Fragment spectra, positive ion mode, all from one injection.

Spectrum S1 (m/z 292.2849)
(219.9784,6)
(207.8264,7)
(149.0236,10)
(128.1072,7)
(107.0704,100) = C4H11O3+ (loss of C12H27N)
(95.0855,12) = C7H11+ (loss of C9H27NO3)
(89.0598,70)
(85.1013,8) = C6H13+
(71.0859,7) = C5H11+
(57.0704,12) = C4H9+
What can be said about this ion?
Ion formula C16H38NO3+; adduct and structure open. Likely class: Organooxygen compounds. Confidence 0.97. tR 349 s.

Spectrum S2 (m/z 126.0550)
(126.0551,100) = C6H8NO2+ precursor
(109.0479,3)
(109.0286,2) = C6H5O2+ (loss of NH3)
(108.0445,40) = C6H6NO+ (loss of H2O)
(107.0604,4)
(102.9703,3)
(84.9599,23)
(84.0446,2) = C4H6NO+ (loss of C2H2O)
(81.0337,4) = C5H5O+ (loss of CH3NO)
(80.0497,6) = C5H6N+ (loss of CH2O2)
What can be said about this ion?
Ion C6H8NO2+, likely [M+H]+ of C6H7NO2; structure open. Confidence 0.96. tR 354 s.
Ranked candidates for C6H7NO2 [M+H]+: 11% 4-aminobenzene-1,3-diol, Nc1ccc(O)cc1O; 11% 4-Aminocatechol, Nc1ccc(O)c(O)c1; 7% 3-aminobenzene-1,2-diol, Nc1cccc(O)c1O; 5% 2-aminobenzene-1,3-diol, Nc1c(O)cccc1O; 4% aminohydroquinone, Nc1cc(O)ccc1O; 62% not listed

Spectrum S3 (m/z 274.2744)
(274.2742,100) = C16H36NO2+ precursor
(107.0706,4)
(106.0863,6) = C4H12NO2+ (loss of C12H24)
(89.0598,8)
(88.0758,6) = C4H10NO+ (loss of C12H26O)
(85.1013,15) = C6H13+ (loss of C10H23NO2)
(80.9481,4)
(71.0859,15) = C5H11+
(59.0496,30) = C3H7O+
(57.0704,19) = C4H9+
What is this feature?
Ion formula C16H36NO2+; adduct and structure open. Confidence 1.00. tR 355 s.

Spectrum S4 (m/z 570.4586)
(371.2278,10) = C16H35O9+ (loss of C13H29N)
(283.1747,3)
(177.1123,13) = C8H17O4+
(133.0860,56) = C6H13O3+
(90.0632,3)
(89.0598,100) = C4H9O2+
(87.0442,3)
What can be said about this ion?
Ion C29H64NO9+, likely [M+NH4]+ of C29H60O9; structure open. Confidence 0.96. tR 358 s.
Ranked candidates for C29H60O9 [M+NH4]+: 26% CCCCCCCCCCCC(C)OCCOCCOCCOCCOCCOCCOCCOCCO; 14% CCCCCCCCCCCCCOCCOCCOCCOCCOCCOCCOCCOCCO; 4% CCCCCCCCCCC(CC)OCCOCCOCCOCCOCCOCCOCCOCCO (in silico); 3% CCCCCCC(CCCCCC)OCCOCCOCCOCCOCCOCCOCCOCCO (in silico); 53% not listed

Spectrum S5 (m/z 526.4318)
(328.2046,4)
(327.2016,19) = C14H31O8+ (loss of C13H29N)
(177.1123,12)
(133.0860,64)
(90.0632,5)
(89.0598,100)
What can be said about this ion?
Ion C27H60NO8+, likely [M+NH4]+ of C27H56O8; structure open. Likely class: Organooxygen compounds. Confidence 0.99. tR 359 s.
Ranked candidates for C27H56O8 [M+NH4]+: 19% CCCCCCCCCCCCCOCCOCCOCCOCCOCCOCCOCCO; 10% CCCCCCCCCCCC(C)OCCOCCOCCOCCOCCOCCOCCO (in silico); 71% not listed

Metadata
Organism or sample type: Homo sapiens
Mass spectrometer: Q Exactive
Material: human milk
